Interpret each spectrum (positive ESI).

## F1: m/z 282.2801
95.0861 Th, 6 = C7H11+ / 109.1017 Th, 4 = C8H13+ / 121.1018 Th, 5 = C9H13+ / 123.1175 Th, 4 / 135.1175 Th, 11 = C10H15+ / 137.1334 Th, 3 / 149.1331 Th, 14 = C11H17+ / 151.1488 Th, 3 / 163.1488 Th, 11 / 165.1645 Th, 4 /
177.1645 Th, 9 / 191.1803 Th, 7 / 198.1863 Th, 3 / 247.2429 Th, 100 = C18H31+ loss of H2O + NH3
What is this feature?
Composition C18H36NO+; not identified further. Class: Fatty Acyls. (p = 1.00). Observed at 1792 s.

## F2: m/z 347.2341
188.1442 Th, 16 = C13H18N+ / 234.1495 Th, 100 = C14H20NO2+ / 235.1533 Th, 8 / 284.0665 Th, 7 / 302.0208 Th, 4
Best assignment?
C20H31N2O3+; most likely C20H30N2O3 as [M+H]+. No structure assigned. Class: Carboxylic acids and derivatives. (p = 0.97). Observed at 1090 s.
Chance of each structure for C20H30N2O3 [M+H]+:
CC(C)CC(NC(Cc1ccccc1)C(=O)N1CCCCC1)C(=O)O (in silico) (0.11)
none of these (0.89)

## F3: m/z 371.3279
268.2644 Th, 100 = C17H34NO+ / 269.2679 Th, 15 / 284.0668 Th, 6
Annotation?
Composition C21H43N2O3+; not identified further. (p = 0.98). Observed at 1173 s.

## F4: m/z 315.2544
121.1019 Th, 7 = C9H13+ / 139.1124 Th, 12 = C9H15O+ / 149.0967 Th, 5 = C10H13O+ / 185.1181 Th, 14 = C10H17O3+ / 203.1286 Th, 92 = C10H19O4+ / 259.1912 Th, 100 = C14H27O4+ from *OC(=O)CCCCCCCCC(=O)OCCCC / 279.2326 Th, 8 / 284.0667 Th, 9
Which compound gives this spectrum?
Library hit: Dibutyl sebacate; C18H34O4; [M+H]+; CCCCOC(=O)CCCCCCCCC(=O)OCCCC. Belongs to Fatty Acyls. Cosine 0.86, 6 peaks. Observed at 1775 s.

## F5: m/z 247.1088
130.0658 Th, 8 = C9H8N+ indolylmethyl (quinolinium) / 159.0924 Th, 9 = C10H11N2+ tryptophan immonium / 183.0922 Th, 4 = C12H11N2+ loss of CH2O2 + H2O / 187.0875 Th, 10 = C11H11N2O+ loss of C2H4O2 / 188.0714 Th, 21 = C11H10NO2+ from *C(Cc1c[nH]c2ccccc12)C(=O)O / 201.1030 Th, 100 = C12H13N2O+ loss of CH2O2 / 205.0980 Th, 28 = C11H13N2O2+ loss of C2H2O / 211.0873 Th, 5 = C13H11N2O+ loss of 2 H2O
Identity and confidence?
Level 2: N-Acetyltryptophan | C13H14N2O3 | [M+H]+ | CC(=O)NC(Cc1c[nH]c2ccccc12)C(=O)O No standard was run, so an isomer is possible. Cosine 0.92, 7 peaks. Observed at 429 s.

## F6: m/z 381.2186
90.0128 Th, 4 / 188.1441 Th, 42 = C13H18N+ / 189.1476 Th, 5 / 207.7937 Th, 4 / 268.1340 Th, 100 = C17H18NO2+ / 269.1375 Th, 5 / 284.0674 Th, 8 / 329.7302 Th, 3 / 335.2130 Th, 3
Best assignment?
C23H29N2O3+; most likely C23H28N2O3 as [M+H]+. No structure assigned. Class: Carboxylic acids and derivatives. (p = 0.93). Observed at 1084 s.

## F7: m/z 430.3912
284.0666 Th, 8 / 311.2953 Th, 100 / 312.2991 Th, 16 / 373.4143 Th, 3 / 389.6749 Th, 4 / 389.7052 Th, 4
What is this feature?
Unassigned. Observed at 1577 s.

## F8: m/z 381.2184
188.1442 Th, 43 = C13H18N+ / 189.1475 Th, 5 / 222.1290 Th, 4 / 268.1342 Th, 100 = C17H18NO2+ / 269.1376 Th, 5 / 284.0668 Th, 5 / 335.2140 Th, 3
Best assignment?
C23H29N2O3+; most likely C23H28N2O3 as [M+H]+. No structure assigned. Class: Carboxylic acids and derivatives. (p = 0.92). Observed at 1042 s.

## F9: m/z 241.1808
64.9139 Th, 3 / 70.0165 Th, 3 / 83.8666 Th, 4 / 90.0151 Th, 6 / 93.0700 Th, 4 = C7H9+ / 97.9379 Th, 3 / 102.8649 Th, 4 / 107.0860 Th, 7 = C8H11+ / 113.0603 Th, 5 = C6H9O2+ / 121.1014 Th, 5 = C9H13+ /
122.0727 Th, 4 / 125.0604 Th, 20 = C7H9O2+ / 135.0810 Th, 7 / 149.0967 Th, 6 / 153.0916 Th, 10 = C9H13O2+ loss of C5H12O / 161.1332 Th, 5 = C12H17+ loss of C2H8O3 / 163.1489 Th, 51 = C12H19+ loss of C2H6O3 / 167.1073 Th, 20 = C10H15O2+ loss of C4H10O / 177.1646 Th, 8 = C13H21+ loss of CH2O2 + H2O / 181.1225 Th, 6 = C11H17O2+ loss of C3H8O /
187.1490 Th, 15 = C14H19+ loss of 3 H2O / 195.1752 Th, 23 = C13H23O+ loss of CH2O2 / 198.0054 Th, 3 / 205.1595 Th, 100 = C14H21O+ loss of 2 H2O / 207.8212 Th, 4 / 207.9094 Th, 4 / 211.1979 Th, 3
Which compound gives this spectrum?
Composition C14H25O3+; not identified further. (p = 1.00). Observed at 1313 s.

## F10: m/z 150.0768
86.0602 Th, 3 / 104.0708 Th, 28 = C4H10NO2+ loss of CH2O2 / 122.0814 Th, 100 = C4H12NO3+ loss of CO / 128.0193 Th, 16 / 132.0656 Th, 3 / 146.0298 Th, 4
Which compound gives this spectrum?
Composition C5H12NO4+; not identified further. (p = 0.98). Observed at 31 s.
Chance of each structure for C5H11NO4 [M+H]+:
N-(2,3,4-trihydroxybutyl)formamide, O=CNCC(O)C(O)CO (0.09)
O=CON(CCO)CCO (in silico) (0.04)
N-[1,3-dihydroxy-2-(hydroxymethyl)propan-2-yl]formamide, O=CNC(CO)(CO)CO (0.03)
none of these (0.84)

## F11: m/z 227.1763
86.0970 Th, 19 = C5H12N+ / 128.1077 Th, 12 = C7H14NO+ loss of C5H9NO / 154.1597 Th, 21 = C10H20N+ loss of C2H3NO2 / 155.1633 Th, 3 / 182.1547 Th, 100 = C11H20NO+ loss of CH3NO / 183.1579 Th, 9 / 199.1812 Th, 99 = C11H23N2O+ loss of CO / 200.1846 Th, 10
Annotation?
C12H23N2O2+; most likely C12H22N2O2 as [M+H]+. No structure assigned. Class: Carboxylic acids and derivatives. (p = 0.99). Observed at 601 s.
Chance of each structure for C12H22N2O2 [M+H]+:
Cyclo(L-leucyl-leucyl), CC(C)CC1NC(=O)C(CC(C)C)NC1=O (0.28)
Cyclo-(Leu-Ile), CCC(C)C1N=C(O)C(CC(C)C)N=C1O (0.14)
cyclo(L-isoleucyl-isoleucyl), CCC(C)C1NC(=O)C(C(C)CC)NC1=O (0.07)
none of these (0.51)

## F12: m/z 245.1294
70.0655 Th, 3 / 120.0814 Th, 100 = C8H10N+ / 121.0848 Th, 7 / 131.0496 Th, 6 = C9H7O+ / 200.1076 Th, 3 / 217.1344 Th, 61 = C13H17N2O+ loss of CO / 218.1377 Th, 7 / 245.1293 Th, 12 = precursor
What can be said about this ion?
[M+H]+ of C14H16N2O2: cyclo(L-Phe-D-Pro), O=C1NC(Cc2ccccc2)C(=O)N2CCCC12, or an isomer much like it. Class: Carboxylic acids and derivatives. (p = 0.96). Observed at 456 s.
Chance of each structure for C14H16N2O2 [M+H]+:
cyclo(L-Phe-D-Pro), O=C1NC(Cc2ccccc2)C(=O)N2CCCC12 (0.96)
none of these (0.04)

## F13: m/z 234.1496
51.0653 Th, 5 / 55.9051 Th, 6 / 56.0489 Th, 5 = C3H6N+ / 64.0531 Th, 5 / 65.9612 Th, 5 / 73.9780 Th, 7 / 77.9536 Th, 5 / 84.8706 Th, 5 / 86.0967 Th, 8 = C5H12N+ / 90.0134 Th, 8 /
105.0499 Th, 5 / 112.9223 Th, 5 / 116.9730 Th, 5 / 120.0814 Th, 6 = C8H10N+ / 125.8966 Th, 6 / 130.8749 Th, 5 / 164.1609 Th, 5 / 188.1440 Th, 100 = C13H18N+ loss of CH2O2 / 189.7790 Th, 6 / 192.8766 Th, 5 /
192.9050 Th, 5 / 199.0344 Th, 6 / 206.1550 Th, 10 = C13H20NO+ loss of CO / 208.8079 Th, 6 / 219.8555 Th, 6 / 220.9551 Th, 5 / 225.9708 Th, 5
Annotation?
Composition C14H20NO2+; not identified further. (p = 0.99). Observed at 1054 s.

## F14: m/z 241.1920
100.1126 Th, 6 = C6H14N+ / 112.1127 Th, 33 = C7H14N+ / 128.1076 Th, 100 = C7H14NO+ / 156.1026 Th, 5 = C8H14NO2+ loss of C5H11N / 195.1864 Th, 23 = C12H23N2+ loss of CH2O2 / 197.2020 Th, 12 = C12H25N2+ loss of CO2
Best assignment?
Formula only (level 4): ion C13H25N2O2+; adduct uncertain. Observed at 805 s.

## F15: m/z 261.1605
86.0969 Th, 5 = C5H12N+ / 114.0919 Th, 23 = C6H12NO+ / 120.0814 Th, 9 = C8H10N+ / 129.0705 Th, 9 = C10H9+ / 144.0815 Th, 14 = C10H10N+ / 146.0970 Th, 100 = C10H12N+ / 159.0922 Th, 4 / 176.0715 Th, 12 = C10H10NO2+ loss of C5H11N / 190.0870 Th, 22 = C11H12NO2+ loss of C4H9N / 200.1441 Th, 13 = C14H18N+ loss of CH3NO2 /
207.8249 Th, 3 / 215.1550 Th, 42 = C14H19N2+ loss of CH2O2 / 217.1707 Th, 30 = C14H21N2+ loss of CO2
Identity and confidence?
Ion C15H21N2O2+; neutral C15H20N2O2, RDBE 7; structure open. Observed at 736 s.

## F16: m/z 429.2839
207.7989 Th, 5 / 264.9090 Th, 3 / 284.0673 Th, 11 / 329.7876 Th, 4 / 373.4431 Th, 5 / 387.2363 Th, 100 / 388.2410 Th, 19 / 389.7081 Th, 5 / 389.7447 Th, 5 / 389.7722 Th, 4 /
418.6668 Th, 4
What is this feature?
No annotation. Observed at 1062 s.

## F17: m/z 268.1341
90.0126 Th, 5 / 96.8821 Th, 4 / 120.0813 Th, 34 = C8H10N+ / 130.0657 Th, 33 = C9H8N+ / 143.9558 Th, 5 / 151.0973 Th, 4 / 187.1884 Th, 5 / 205.1025 Th, 7 = C16H13+ loss of CH5NO2 / 207.7901 Th, 6 / 210.8299 Th, 4 /
222.1285 Th, 100 = C16H16N+ loss of CH2O2 / 240.1395 Th, 5 = C16H18NO+ loss of CO / 249.9748 Th, 6
Annotation?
Ion formula probably C17H18NO2+. May be an in-source fragment. (p = 0.90). Observed at 1045 s.

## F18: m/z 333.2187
174.1286 Th, 19 = C12H16N+ / 188.1444 Th, 3 / 234.1497 Th, 100 = C14H20NO2+ loss of C5H9NO / 284.0676 Th, 5
Annotation?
C19H29N2O3+; most likely C19H28N2O3 as [M+H]+. No structure assigned. (p = 0.94). Observed at 975 s.
Chance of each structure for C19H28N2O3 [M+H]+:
CC(C)CC(NC(Cc1ccccc1)C(=O)N1CCCC1)C(=O)O (in silico) (0.13)
none of these (0.87)

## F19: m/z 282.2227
90.0206 Th, 5 / 134.0971 Th, 68 = C9H12N+ / 135.1003 Th, 4 / 148.1130 Th, 6 = C10H14N+ / 163.1488 Th, 4 / 170.0972 Th, 51 = C12H12N+ / 171.1003 Th, 5 / 183.1384 Th, 3 / 207.8056 Th, 5 / 210.1284 Th, 9 = C15H16N+ loss of C5H12 /
226.1599 Th, 100 = C16H20N+ loss of C4H8 / 227.1635 Th, 13 / 247.2431 Th, 19 / 249.9627 Th, 3 / 257.7126 Th, 4 / 282.2226 Th, 81 = precursor
What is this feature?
C20H28N+; most likely C20H27N as [M+H]+. No structure assigned. (p = 0.99). Observed at 1807 s.
Chance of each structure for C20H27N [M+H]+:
DBDPA, CC(C)(C)c1ccc(Nc2ccc(C(C)(C)C)cc2)cc1 (0.29)
none of these (0.71)

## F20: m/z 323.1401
81.0354 Th, 4 / 90.0095 Th, 6 / 99.9522 Th, 4 / 130.0661 Th, 9 = C9H8N+ / 132.0814 Th, 62 = C9H10N+ / 178.0870 Th, 72 = C10H12NO2+ / 179.0313 Th, 4 / 207.8087 Th, 7 / 220.1130 Th, 31 = C16H14N+ / 240.8456 Th, 4 /
241.1587 Th, 4 / 258.7277 Th, 4 / 259.1247 Th, 7 / 274.3224 Th, 5 / 277.1344 Th, 100 = C18H17N2O+ loss of CH2O2 / 278.1372 Th, 13 / 284.0670 Th, 14
What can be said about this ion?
C19H19N2O3+; most likely C19H18N2O3 as [M+H]+. No structure assigned. Class: Carboxylic acids and derivatives. (p = 0.98). Observed at 571 s.

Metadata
Organism listed for the study: Actinobacteria
Title: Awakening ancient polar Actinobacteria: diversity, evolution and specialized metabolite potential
